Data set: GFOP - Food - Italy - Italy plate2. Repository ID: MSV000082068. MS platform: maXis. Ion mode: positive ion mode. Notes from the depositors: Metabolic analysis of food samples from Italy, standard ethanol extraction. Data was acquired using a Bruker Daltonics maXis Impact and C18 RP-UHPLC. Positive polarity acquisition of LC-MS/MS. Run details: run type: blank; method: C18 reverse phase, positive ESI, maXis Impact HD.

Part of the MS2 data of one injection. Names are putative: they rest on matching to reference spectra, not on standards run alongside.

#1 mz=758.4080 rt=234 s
	169.0948|8
	171.1483|10 <C9H19N2O+>
	199.1452|12 <C10H19N2O2+>
	217.1325|19 <C13H17N2O+>
	245.1134|100
	246.1134|9 <C14H16NO3+>
	270.1811|19 <C13H24N3O3+>
	296.1562|6 <C9H22N5O6+>
	316.1707|7
	367.2382|7 <C23H31N2O2+>
	392.1815|10
	486.3147|7
	489.2342|44 <C24H33N4O7+>
	490.2354|16
	514.3037|9
	560.2741|17 <C27H38N5O8+>
	758.4078|10 <precursor>
Annotation: Likely formula C37H55N7O10 ([M+H]+, ion C37H56N7O10+). Likely class: Carboxylic acids and derivatives.
Possible structures for C37H55N7O10 [M+H]+ (probability): CC(NC(=O)C(NC(=O)C(N)C(C)C)C(C)C)C(=O)N1CCCC1C(=O)NC(Cc1ccccc1)C(=O)N1CCCC1C(=O)NC(CCC(=O)O)C(=O)O (in silico): 12%; not listed: 88%

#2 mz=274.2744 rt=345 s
	88.0749|11 <C4H10NO+>
	102.0910|10 <C5H12NO+>
	230.2464|5 <C14H32NO+>
	256.2620|22 <C16H34NO+>
	257.2683|6
	274.2740|100 <precursor>
Annotation: Likely formula C16H35NO2 ([M+H]+, ion C16H36NO2+).
Possible structures (probability): Lauryldiethanolamine, CCCCCCCCCCCCN(CCO)CCO as [M+H]+: 32%; Palmitic acid, CCCCCCCCCCCCCCCC(=O)O as [M+NH4]+: 5%; not listed: 63%

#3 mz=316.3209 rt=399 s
	70.0645|2
	88.0762|8
	106.0853|25
	107.0893|2
	298.3112|4 <C19H40NO+>
	316.3213|100 <precursor>
Annotation: Composition C19H42NO2+; not identified further.

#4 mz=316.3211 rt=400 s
	70.0653|4
	85.1005|2 <C6H13+>
	88.0754|9
	106.0857|26
	107.0901|2
	298.3118|3 <C19H40NO+>
	316.3210|100 <precursor>
Annotation: Composition C19H42NO2+; not identified further.

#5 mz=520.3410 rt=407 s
	104.1073|24 <C5H14NO+>
	124.9987|6 <C2H6O4P+>
	184.0729|100 <C5H15NO4P+>
	185.0772|8
	258.1095|5 <C8H21NO6P+>
	502.3323|7 <C26H49NO6P+>
	520.3425|23 <precursor>
Annotation: Level 3: LPC 18:2 | C26H50NO7P | [M+H]+.

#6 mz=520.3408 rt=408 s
	104.1072|20 <C5H14NO+>
	124.9985|6
	184.0731|100 <C5H15NO4P+>
	185.0753|6
	502.3308|4 <C26H49NO6P+>
	520.3407|24 <precursor>
Annotation: LPC 18:2, C26H50NO7P, [M+H]+; lysophosphatidylcholine by its class-specific fragments. Double-bond position and branching are not determined.

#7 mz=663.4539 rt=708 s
	383.1381|4 <C22H24O4P+>
	439.2037|26 <C26H32O4P+>
	440.2062|10
	495.2667|100 <C30H40O4P+>
	496.2699|40
	497.2732|11
	551.3289|90 <C34H48O4P+>
	552.3311|42
	553.3363|7
	607.3927|40 <C38H56O4P+>
	608.3954|21 <C38H57O4P+•>
	609.3915|6
	663.4572|21 <precursor>
Annotation: [M+H]+, C42H63O4P, CC(C)(C)c1ccc(OP(=O)(Oc2ccc(C(C)(C)C)cc2C(C)(C)C)Oc2ccc(C(C)(C)C)cc2C(C)(C)C)c(C(C)(C)C)c1, Tris(2,4-di-tert-butylphenyl)phosphate [level 2] Regioisomers cannot be ruled out by MS2.
